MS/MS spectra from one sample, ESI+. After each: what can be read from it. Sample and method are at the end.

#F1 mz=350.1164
[106.0653 : 100 C7H8N+ (piece *C(N)c1ccccc1), 114.0009 : 11 C4H4NOS+, 114.0374 : 5 C5H8NS+, 118.0653 : 4 C8H8N+, 120.0808 : 3, 157.0971 : 5, 160.0424 : 23 C6H10NO2S+, 164.0526 : 9 C9H10NS+, 165.0655 : 4 C8H9N2O2+, 174.0547 : 24 C10H8NO2+, 192.0474 : 27 C10H10NOS+, 211.0705 : 3 C9H11N2O4+, 263.1380 : 4]
Assignment: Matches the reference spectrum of Ampicillin. Formula C16H19N3O4S, ion [M+H]+, structure CC1(C)SC2C(NC(=O)C(N)c3ccccc3)C(=O)N2C1C(=O)O. (Lactams). tR 79 s.

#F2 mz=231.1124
[130.0651 : 16 C9H8N+ indolylmethyl (quinolinium), 143.0729 : 3, 144.0806 : 8 C10H10N+, 146.0599 : 10 C9H8NO+, 154.0648 : 6 C11H8N+, 158.0962 : 100 C11H12N+, 168.0805 : 18 C12H10N+, 188.0704 : 37 C11H10NO2+, 214.0859 : 31 C13H12NO2+, 231.1124 : 9 C13H15N2O2+ precursor]
Assignment: Neutral formula C13H14N2O2 ([M+H]+); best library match Tetrahydroharman-3-carboxylic acid, SMILES CC1NC(C(=O)O)Cc2c1[nH]c1ccccc21. Regioisomers cannot be ruled out by MS2. (Harmala alkaloids). tR 78 s.

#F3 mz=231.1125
[130.0650 : 18 C9H8N+ indolylmethyl (quinolinium), 144.0805 : 7 C10H10N+, 146.0599 : 11 C9H8NO+, 154.0649 : 6 C11H8N+, 158.0962 : 100 C11H12N+, 168.0805 : 19 C12H10N+, 188.0703 : 37 C11H10NO2+, 214.0859 : 32 C13H12NO2+, 231.1122 : 9 C13H15N2O2+ precursor]
Assignment: Putatively Tetrahydroharman-3-carboxylic acid (C13H14N2O2, [M+H]+): c1cccc2c3c([nH]c12)C(C)NC(C(=O)O)C3. Belongs to Alkaloids and derivatives > Harmala alkaloids. tR 42 s.

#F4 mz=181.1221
[105.0338 : 7, 105.0701 : 1, 107.0858 : 9 C8H11+, 109.1014 : 1 C8H13+, 111.0443 : 1, 111.9685 : 1, 119.0856 : 2 C9H11+, 121.0652 : 1, 121.1013 : 10, 123.0439 : 2, 123.0805 : 2 C8H11O+, 125.0599 : 2 C7H9O2+, 135.0804 : 1, 135.1168 : 18 C10H15+, 137.1321 : 1 C10H17+, 139.0752 : 3 C8H11O2+, 139.9819 : 3, 145.1011 : 4 C11H13+, 153.1271 : 1 C10H17O+, 163.0750 : 1, 163.1115 : 15 C11H15O+, 171.0651 : 1, 181.1221 : 100 C11H17O2+ precursor]
Assignment: Tentative: Dihydroactinidiolide (C11H16O2, [M+H]+), CC1(C)CCCC2(C)OC(=O)C=C12, or a close isomer. Compound class: Benzofurans. tR 204 s.

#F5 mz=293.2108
[105.0702 : 27 C8H9+, 107.0858 : 43 C8H11+, 109.0650 : 15 C7H9O+, 109.1014 : 19 C8H13+, 111.0808 : 6, 117.0703 : 8 C9H9+, 119.0856 : 29 C9H11+, 121.1014 : 19, 123.0804 : 14 C8H11O+, 123.1170 : 7 C9H15+, 125.0961 : 18, 131.0855 : 17 C10H11+, 133.1011 : 38 C10H13+, 135.0802 : 9 C9H11O+, 135.1168 : 14 C10H15+, 137.0961 : 12, 145.1010 : 22 C11H13+, 147.1166 : 30 C11H15+, 149.0960 : 22 C10H13O+, 149.1328 : 7, 151.1116 : 15 C10H15O+, 159.1166 : 21 C12H15+, 161.1322 : 12 C12H17+, 163.1115 : 17 C11H15O+, 165.0913 : 7, 165.1271 : 8, 173.1326 : 11 C13H17+, 177.1272 : 9 C12H17O+, 191.1427 : 7 C13H19O+, 197.1320 : 7 C15H17+, 229.1944 : 10, 239.1790 : 15, 247.2056 : 12 C17H27O+, 257.1895 : 19 C18H25O+, 275.2001 : 100 C18H27O2+, 293.2101 : 14 C18H29O3+ precursor]
Assignment: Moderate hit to 8-[3-oxo-2-[(E)-pent-2-enyl]cyclopenten-1-yl]octanoic acid, CCC=CCC1=C(CCCCCCCC(=O)O)CCC1=O; C18H28O3 as [M+H]+. The formula is firmer than the structure. (Lipids and lipid-like molecules / Fatty Acyls). tR 210 s.

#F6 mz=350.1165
[106.0654 : 100 C7H8N+ (piece *C(N)c1ccccc1), 114.0011 : 10 C4H4NOS+, 114.0373 : 5 C5H8NS+, 118.0651 : 4 C8H8N+, 120.0809 : 7, 157.0971 : 10, 160.0425 : 25 C6H10NO2S+, 164.0526 : 9 C9H10NS+, 174.0546 : 24 C10H8NO2+, 192.0474 : 27 C10H10NOS+, 263.1389 : 8]
Assignment: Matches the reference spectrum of Ampicillin. Formula C16H19N3O4S, ion [M+H]+, structure CC1(C)SC2C(NC(=O)C(N)c3ccccc3)C(=O)N2C1C(=O)O. Class: Organoheterocyclic compounds > Lactams. tR 74 s.

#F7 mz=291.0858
[116.0710 : 5, 123.0441 : 48 C7H7O2+, 132.0844 : 7, 139.0389 : 100 C7H7O3+, 145.0319 : 5, 147.0438 : 18 C9H7O2+, 161.0597 : 4 C10H9O2+, 165.0545 : 15 C9H9O3+, 179.0700 : 3 C10H11O3+, 185.0917 : 3, 194.9436 : 5, 200.0376 : 3, 207.0653 : 13 C11H11O4+, 217.0639 : 5, 267.9986 : 5, 291.0843 : 3 C15H15O6+ precursor]
Assignment: [M+H]+, C15H14O6, Oc1cc(O)c2c(c1)OC(c1ccc(O)c(O)c1)C(O)C2, epicatechin [level 2] The spectrum does not separate it from 3`,4,4`,5,7-Pentahydroxyflavan (Oc1cc(O)c2c(c1)OC(c1ccc(O)c(O)c1)CC2O). tR 55 s.

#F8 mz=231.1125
[130.0651 : 14 C9H8N+ indolylmethyl (quinolinium), 144.0807 : 6 C10H10N+, 146.0599 : 10 C9H8NO+, 154.0649 : 6 C11H8N+, 158.0962 : 100 C11H12N+, 168.0805 : 20 C12H10N+, 188.0703 : 33 C11H10NO2+, 214.0859 : 31 C13H12NO2+, 231.1122 : 8 C13H15N2O2+ precursor]
Assignment: [M+H]+ of Tetrahydroharman-3-carboxylic acid (C13H14N2O2); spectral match. CC1NC(C(=O)O)Cc2c1[nH]c1ccccc21. Class: Alkaloids and derivatives / Harmala alkaloids. tR 60 s.

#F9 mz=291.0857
[123.0441 : 44 C7H7O2+, 132.0838 : 3, 139.0388 : 100 C7H7O3+, 145.0316 : 6, 147.0438 : 19 C9H7O2+, 151.0386 : 4 C8H7O3+, 165.0545 : 15 C9H9O3+, 179.0704 : 3 C10H11O3+, 194.9434 : 5, 207.0649 : 13 C11H11O4+, 217.0635 : 3]
Assignment: [M+H]+, C15H14O6, Oc1cc(O)c2c(c1)OC(c1ccc(O)c(O)c1)C(O)C2, epicatechin [level 2] The isomer 3`,4,4`,5,7-Pentahydroxyflavan (Oc1cc(O)c2c(c1)OC(c1ccc(O)c(O)c1)CC2O) fits about as well. (Phenylpropanoids and polyketides > Flavonoids). tR 49 s.

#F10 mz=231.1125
[130.0651 : 18 C9H8N+ indolylmethyl (quinolinium), 143.0730 : 3, 144.0805 : 6 C10H10N+, 146.0598 : 11 C9H8NO+, 154.0649 : 6 C11H8N+, 158.0962 : 100 C11H12N+, 168.0805 : 18 C12H10N+, 188.0704 : 36 C11H10NO2+, 214.0859 : 34 C13H12NO2+, 231.1121 : 10 C13H15N2O2+ precursor]
Assignment: Neutral formula C13H14N2O2 ([M+H]+); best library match Tetrahydroharman-3-carboxylic acid, SMILES CC1NC(C(=O)O)Cc2c1[nH]c1ccccc21. Class: Harmala alkaloids. tR 83 s.

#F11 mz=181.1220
[105.0338 : 9, 105.0703 : 1, 106.0371 : 1, 107.0858 : 7 C8H11+, 109.1015 : 1 C8H13+, 119.0856 : 1 C9H11+, 121.0647 : 1, 121.1013 : 6, 123.0441 : 4, 123.0806 : 1 C8H11O+, 125.0596 : 1 C7H9O2+, 135.0804 : 1, 135.1168 : 16 C10H15+, 137.1323 : 1 C10H17+, 139.0751 : 3 C8H11O2+, 139.9820 : 1, 145.1009 : 4 C11H13+, 153.1268 : 1 C10H17O+, 163.0750 : 1, 163.1115 : 14 C11H15O+, 181.1221 : 100 C11H17O2+ precursor]
Assignment: C11H16O2, [M+H]+: Dihydroactinidiolide or an isomer (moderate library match). CC1(C)CCCC2(C)OC(=O)C=C12. Class: Organoheterocyclic compounds > Benzofurans. tR 210 s.

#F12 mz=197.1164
[105.0701 : 6 C8H9+, 107.0859 : 20 C8H11+, 109.0649 : 8 C7H9O+, 109.1014 : 8 C8H13+, 116.9665 : 3, 119.0857 : 7 C9H11+, 120.0808 : 8, 123.0799 : 3 C8H11O+, 125.0597 : 7, 133.1011 : 23 C10H13+, 135.1166 : 27 C10H15+, 137.0595 : 7 C8H9O2+, 137.0960 : 12 C9H13O+, 151.0387 : 18, 151.0749 : 3 C9H11O2+, 151.1114 : 9 C10H15O+, 161.0959 : 24 C11H13O+, 179.0702 : 7, 179.1064 : 81 C11H15O2+, 182.0569 : 13, 197.1161 : 100 C11H17O3+ precursor]
Assignment: Tentative: Loliolide (C11H16O3, [M+H]+), CC1(C)CC(O)CC2(C)OC(=O)C=C12, or a close isomer. tR 77 s.

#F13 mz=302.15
[114.0551 : 19, 116.0707 : 18, 130.0650 : 15, 132.0807 : 21 C9H10N+, 132.1018 : 9, 143.1177 : 81, 144.0805 : 19 C10H10N+, 159.0915 : 100 C10H11N2+, 170.0598 : 28 C11H8NO+, 171.0763 : 7, 171.1125 : 9, 172.0753 : 7, 189.1239 : 4, 257.1274 : 6 C15H17N2O2+, 267.1219 : 4, 285.1227 : 38 C16H17N2O3+]
Assignment: Tentative: trp-pro (C16H19N3O3, [M+H]+), NC(Cc1c[nH]c2ccccc12)C(=O)N1CCCC1C(=O)O, or a close isomer. tR 114 s.

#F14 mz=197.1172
[105.0701 : 7 C8H9+, 107.0857 : 26 C8H11+, 109.0650 : 5 C7H9O+, 109.1012 : 8 C8H13+, 119.0856 : 8 C9H11+, 123.0804 : 5 C8H11O+, 127.1114 : 4, 133.1011 : 28 C10H13+, 135.1167 : 39 C10H15+, 137.0598 : 9 C8H9O2+, 137.0961 : 11 C9H13O+, 151.1116 : 14 C10H15O+, 161.0958 : 24 C11H13O+, 179.1064 : 100 C11H15O2+, 197.1169 : 95 C11H17O3+ precursor]
Assignment: Neutral formula C11H16O3 ([M+H]+); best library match Loliolide, SMILES CC1(C)CC(O)CC2(C)OC(=O)C=C12. tR 120 s.

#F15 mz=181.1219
[105.0338 : 2, 105.0700 : 1, 107.0857 : 6 C8H11+, 109.1013 : 1 C8H13+, 119.0855 : 1 C9H11+, 121.0648 : 1, 121.1012 : 5, 123.0443 : 1, 123.0808 : 1 C8H11O+, 125.0597 : 1 C7H9O2+, 135.1167 : 15 C10H15+, 137.1324 : 1 C10H17+, 139.0751 : 3 C8H11O2+, 145.1009 : 4 C11H13+, 153.1270 : 1 C10H17O+, 163.1114 : 13 C11H15O+, 181.1220 : 100 C11H17O2+ precursor]
Assignment: Putatively Dihydroactinidiolide (C11H16O2, [M+H]+): CC1(C)CCCC2(C)OC(=O)C=C12 No standard was run, so an isomer is possible. Compound class: Organoheterocyclic compounds > Benzofurans. tR 216 s.

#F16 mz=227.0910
[149.0594 : 3, 155.0701 : 3 C8H11O3+, 166.0624 : 4, 167.0701 : 100 C9H11O3+, 177.0543 : 5, 178.0622 : 11, 181.0496 : 4, 181.0856 : 5 C10H13O3+, 195.0650 : 4 C10H11O4+, 209.0806 : 10 C11H13O4+]
Assignment: Tentative: 1-(2-hydroxy-4,6-dimethoxyphenyl)-2-methoxyethan-1-one (C11H14O5, [M+H]+), COCC(=O)c1c(O)cc(OC)cc1OC, or a close isomer. tR 85 s.

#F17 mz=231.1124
[130.0651 : 17 C9H8N+ indolylmethyl (quinolinium), 143.0726 : 3, 144.0806 : 7 C10H10N+, 146.0599 : 10 C9H8NO+, 154.0648 : 7 C11H8N+, 158.0962 : 100 C11H12N+, 168.0805 : 19 C12H10N+, 188.0703 : 35 C11H10NO2+, 214.0859 : 31 C13H12NO2+, 231.1124 : 9 C13H15N2O2+ precursor]
Assignment: Putatively Tetrahydroharman-3-carboxylic acid (C13H14N2O2, [M+H]+): c12ccccc1[nH]c1c2CC(C(=O)O)NC1C. Belongs to Alkaloids and derivatives > Harmala alkaloids. tR 48 s.

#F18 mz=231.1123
[130.0651 : 16 C9H8N+ indolylmethyl (quinolinium), 144.0806 : 6 C10H10N+, 146.0598 : 11 C9H8NO+, 154.0650 : 7 C11H8N+, 158.0962 : 100 C11H12N+, 168.0806 : 19 C12H10N+, 185.0284 : 3, 188.0704 : 35 C11H10NO2+, 214.0859 : 31 C13H12NO2+, 231.1125 : 10 C13H15N2O2+ precursor]
Assignment: [M+H]+, C13H14N2O2, C1(C(=O)O)Cc2c([nH]c3ccccc23)C(C)N1, Tetrahydroharman-3-carboxylic acid [level 2]. tR 73 s.

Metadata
The study covers: Homo sapiens, Felis catus
Acquired on: qExactive
Run details: extract: 70% methanol swab extract; method: C18 reversed phase, positive mode, QExactive, data-dependent MS/MS
Title: Fermentation Festival Samples GNPS
Accession: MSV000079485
